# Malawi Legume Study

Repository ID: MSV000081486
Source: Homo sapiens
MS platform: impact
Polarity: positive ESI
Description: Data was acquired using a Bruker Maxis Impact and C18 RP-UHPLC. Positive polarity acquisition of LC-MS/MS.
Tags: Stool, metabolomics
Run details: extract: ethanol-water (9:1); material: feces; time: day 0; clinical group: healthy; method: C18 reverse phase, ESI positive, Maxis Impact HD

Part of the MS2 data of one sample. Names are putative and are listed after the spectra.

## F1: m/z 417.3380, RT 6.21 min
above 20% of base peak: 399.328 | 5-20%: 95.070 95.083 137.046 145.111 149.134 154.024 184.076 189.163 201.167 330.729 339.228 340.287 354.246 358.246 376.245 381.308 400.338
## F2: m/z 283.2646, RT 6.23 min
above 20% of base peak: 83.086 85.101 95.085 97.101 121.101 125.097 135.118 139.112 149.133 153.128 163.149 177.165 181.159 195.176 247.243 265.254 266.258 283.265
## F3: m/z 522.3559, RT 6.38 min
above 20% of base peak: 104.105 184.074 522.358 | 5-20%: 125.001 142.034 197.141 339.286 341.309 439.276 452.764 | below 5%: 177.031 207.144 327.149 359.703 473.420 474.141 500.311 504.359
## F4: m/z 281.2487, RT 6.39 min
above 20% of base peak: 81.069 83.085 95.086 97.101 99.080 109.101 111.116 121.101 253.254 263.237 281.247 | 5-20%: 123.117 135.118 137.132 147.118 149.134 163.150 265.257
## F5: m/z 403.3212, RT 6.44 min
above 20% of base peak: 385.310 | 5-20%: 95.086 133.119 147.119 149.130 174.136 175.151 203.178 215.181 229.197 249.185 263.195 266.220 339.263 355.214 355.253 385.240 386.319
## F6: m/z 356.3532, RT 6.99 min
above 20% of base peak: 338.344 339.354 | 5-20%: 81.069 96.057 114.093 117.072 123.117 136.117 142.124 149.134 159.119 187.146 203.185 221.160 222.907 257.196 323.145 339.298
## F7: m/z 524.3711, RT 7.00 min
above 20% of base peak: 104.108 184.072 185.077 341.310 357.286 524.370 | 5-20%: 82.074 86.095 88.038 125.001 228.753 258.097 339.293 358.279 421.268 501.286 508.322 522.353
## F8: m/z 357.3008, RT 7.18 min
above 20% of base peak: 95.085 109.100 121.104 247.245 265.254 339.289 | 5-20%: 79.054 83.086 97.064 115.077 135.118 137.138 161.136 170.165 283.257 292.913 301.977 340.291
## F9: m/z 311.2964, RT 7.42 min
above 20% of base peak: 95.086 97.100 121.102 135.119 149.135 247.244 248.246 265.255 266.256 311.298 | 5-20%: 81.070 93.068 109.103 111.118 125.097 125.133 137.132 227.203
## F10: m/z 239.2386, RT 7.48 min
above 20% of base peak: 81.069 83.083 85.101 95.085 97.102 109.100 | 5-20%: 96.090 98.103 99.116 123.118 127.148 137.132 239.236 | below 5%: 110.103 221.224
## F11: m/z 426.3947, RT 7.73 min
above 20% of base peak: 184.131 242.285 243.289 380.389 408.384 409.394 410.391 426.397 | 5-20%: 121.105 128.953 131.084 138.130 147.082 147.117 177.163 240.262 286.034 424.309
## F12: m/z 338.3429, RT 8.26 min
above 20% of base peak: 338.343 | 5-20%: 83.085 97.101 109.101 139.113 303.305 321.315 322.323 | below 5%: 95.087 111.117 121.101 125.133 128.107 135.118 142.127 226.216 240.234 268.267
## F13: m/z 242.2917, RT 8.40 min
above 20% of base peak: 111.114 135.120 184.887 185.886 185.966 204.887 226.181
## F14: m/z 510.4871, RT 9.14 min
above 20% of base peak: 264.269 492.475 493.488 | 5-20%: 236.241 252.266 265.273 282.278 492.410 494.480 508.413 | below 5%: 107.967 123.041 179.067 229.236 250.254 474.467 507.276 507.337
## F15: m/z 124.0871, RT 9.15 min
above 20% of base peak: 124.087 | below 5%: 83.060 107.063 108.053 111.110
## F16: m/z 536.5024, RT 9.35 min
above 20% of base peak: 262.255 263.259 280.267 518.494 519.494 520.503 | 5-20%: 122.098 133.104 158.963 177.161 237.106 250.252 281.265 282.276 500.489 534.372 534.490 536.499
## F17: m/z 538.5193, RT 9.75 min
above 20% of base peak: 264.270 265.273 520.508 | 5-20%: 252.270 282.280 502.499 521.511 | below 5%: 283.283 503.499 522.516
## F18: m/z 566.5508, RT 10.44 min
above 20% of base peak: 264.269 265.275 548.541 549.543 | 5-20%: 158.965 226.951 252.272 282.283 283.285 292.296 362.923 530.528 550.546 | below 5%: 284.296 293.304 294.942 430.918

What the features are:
F1 (417.3380): The ion is C27H45O3+.
Fragment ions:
  399.328 = C27H43O2+ loss of H2O
F2 (283.2646): The ion is C18H35O2+. Confidence 1.00.
Fragment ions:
  83.086 = C6H11+
  85.101 = C6H13+ loss of C12H22O2
  95.085 = C7H11+ loss of C11H24O2
  97.101 = C7H13+ loss of C11H22O2
  121.101 = C9H13+ loss of C9H22O2
  125.097 = C8H13O+ loss of C10H22O
  135.118 = C10H15+ loss of C8H20O2
  139.112 = C9H15O+ loss of C9H20O
  149.133 = C11H17+ loss of C7H18O2
  153.128 = C10H17O+ loss of C8H18O
  181.159 = C12H21O+ loss of C6H14O
  195.176 = C13H23O+ loss of C5H12O
  247.243 = C18H31+ loss of 2 H2O
  265.254 = C18H33O+ loss of H2O
  283.265 = precursor
F3 (522.3559): The ion is C26H53NO7P+. Likely class: Glycerophospholipids. Confidence 0.99.
Fragment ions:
  125.001 = C2H6O4P+
  177.031 = C6H10O4P+
  184.074 = C5H15NO4P+
  522.358 = precursor
F4 (281.2487): The ion is C18H33O2+.
Fragment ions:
  81.069 = C6H9+
  83.085 = C6H11+ loss of C12H22O2
  95.086 = C7H11+ loss of C11H22O2
  97.101 = C7H13+ loss of C11H20O2
  99.080 = C6H11O+ loss of C12H22O
  109.101 = C8H13+ loss of C10H20O2
  111.116 = C8H15+ loss of C10H18O2
  121.101 = C9H13+ loss of C9H20O2
  123.117 = C9H15+ loss of C9H18O2
  135.118 = C10H15+ loss of C8H18O2
  137.132 = C10H17+ loss of C8H16O2
  147.118 = C11H15+ loss of C7H18O2
  149.134 = C11H17+ loss of C7H16O2
  253.254 = C17H33O+ loss of CO
  263.237 = C18H31O+ loss of H2O
  281.247 = precursor
F5 (403.3212): The ion is C26H43O3+. Likely class: Steroids and steroid derivatives.
Fragment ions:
  95.086 = C7H11+
  215.181 = C16H23+ loss of C10H20O3
  229.197 = C17H25+ loss of C9H18O3
  249.185 = C16H25O2+ loss of C10H18O
  385.310 = C26H41O2+ loss of H2O
F6 (356.3532): The ion is C22H46NO2+. Confidence 0.98.
Fragment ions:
  81.069 = C6H9+
  114.093 = C6H12NO+
  123.117 = C9H15+
  142.124 = C8H16NO+
  149.134 = C11H17+
  338.344 = C22H44NO+ loss of H2O
F7 (524.3711): lysophosphatidylcholine; LPC 18:0; C26H54NO7P; [M+H]+. The spectrum gives chain length, not branching or attachment site.
Fragment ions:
  104.108 = C5H14NO+
  125.001 = C2H6O4P+
  524.370 = precursor
F8 (357.3008): The ion is C21H41O4+. Confidence 1.00.
Fragment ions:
  79.054 = C6H7+
  83.086 = C6H11+
  95.085 = C7H11+
  97.064 = C6H9O+
  115.077 = C6H11O2+
  135.118 = C10H15+
  265.254 = C18H33O+ loss of C3H8O3
  339.289 = C21H39O3+ loss of H2O
F9 (311.2964): C20H39O2+; most likely C20H38O2 as [M+H]+. No structure assigned. Likely class: Fatty Acyls.
Fragment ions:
  81.070 = C6H9+
  95.086 = C7H11+
  111.118 = C8H15+
  121.102 = C9H13+ loss of C11H26O2
  125.097 = C8H13O+ loss of C12H26O
  125.133 = C9H17+ loss of C11H22O2
  137.132 = C10H17+ loss of C10H22O2
  227.203 = C14H27O2+ loss of C6H12
  247.244 = C18H31+ loss of C2H8O2
  265.255 = C18H33O+ loss of C2H6O
  311.298 = precursor
F10 (239.2386): The ion is C16H31O+. Likely class: Fatty Acyls. Confidence 1.00.
Fragment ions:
  85.101 = C6H13+ loss of C10H18O
  95.085 = C7H11+ loss of C9H20O
  97.102 = C7H13+ loss of C9H18O
  109.100 = C8H13+ loss of C8H18O
  123.118 = C9H15+ loss of C7H16O
  127.148 = C9H19+ loss of C7H12O
  137.132 = C10H17+ loss of C6H14O
  239.236 = precursor
F11 (426.3947): The ion is C26H52NO3+. Confidence 0.98.
Fragment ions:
  147.082 = C10H11O+
  147.117 = C11H15+
  177.163 = C13H21+
  242.285 = C16H36N+ loss of C10H16O3
  380.389 = C25H50NO+ loss of CH2O2
  408.384 = C26H50NO2+ loss of H2O
  426.397 = precursor
F12 (338.3429): C22H44NO+; most likely C22H43NO as [M+H]+. No structure assigned. Likely class: Fatty Acyls.
Fragment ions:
  83.085 = C6H11+
  95.087 = C7H11+
  97.101 = C7H13+
  109.101 = C8H13+
  111.117 = C8H15+
  121.101 = C9H13+
  125.133 = C9H17+
  128.107 = C7H14NO+
  135.118 = C10H15+
  139.113 = C9H15O+ loss of C13H29N
  226.216 = C14H28NO+ loss of C8H16
  240.234 = C15H30NO+ loss of C7H14
  303.305 = C22H39+ loss of H2O + NH3
  321.315 = C22H41O+ loss of NH3
  338.343 = precursor
F13 (242.2917): No annotation.
F14 (510.4871): Level 3: Cer 18:1;O2/14:0 | C32H63NO3 | [M+H]+. Double-bond positions are not determined.
Fragment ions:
  250.254 = C17H32N+
  264.269 = C18H34N+
  282.278 = C18H36NO+
F15 (124.0871): The ion is C6H10N3+. Confidence 1.00.
Fragment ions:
  83.060 = C4H7N2+ loss of C2H3N
  124.087 = precursor
F16 (536.5024): C34H66NO3+; most likely C34H65NO3 as [M+H]+. No structure assigned. Likely class: Sphingolipids.
Fragment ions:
  122.098 = C8H12N+
  250.252 = C17H32N+
  262.255 = C18H32N+
  280.267 = C18H34NO+
  518.494 = C34H64NO2+ loss of H2O
F17 (538.5193): Lipid: Cer 18:1;O2/16:0 (C34H67NO3, [M+H]+). Double-bond positions are not determined.
Fragment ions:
  252.270 = C17H34N+
  264.270 = C18H34N+
  282.280 = C18H36NO+
  502.499 = C34H64NO+ loss of 2 H2O
  520.508 = C34H66NO2+ loss of H2O
F18 (566.5508): Lipid: Cer 18:1;O2/18:0 (C36H71NO3, [M+H]+).
Fragment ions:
  264.269 = C18H34N+
  530.528 = C36H68NO+ loss of 2 H2O
  548.541 = C36H70NO2+ loss of H2O
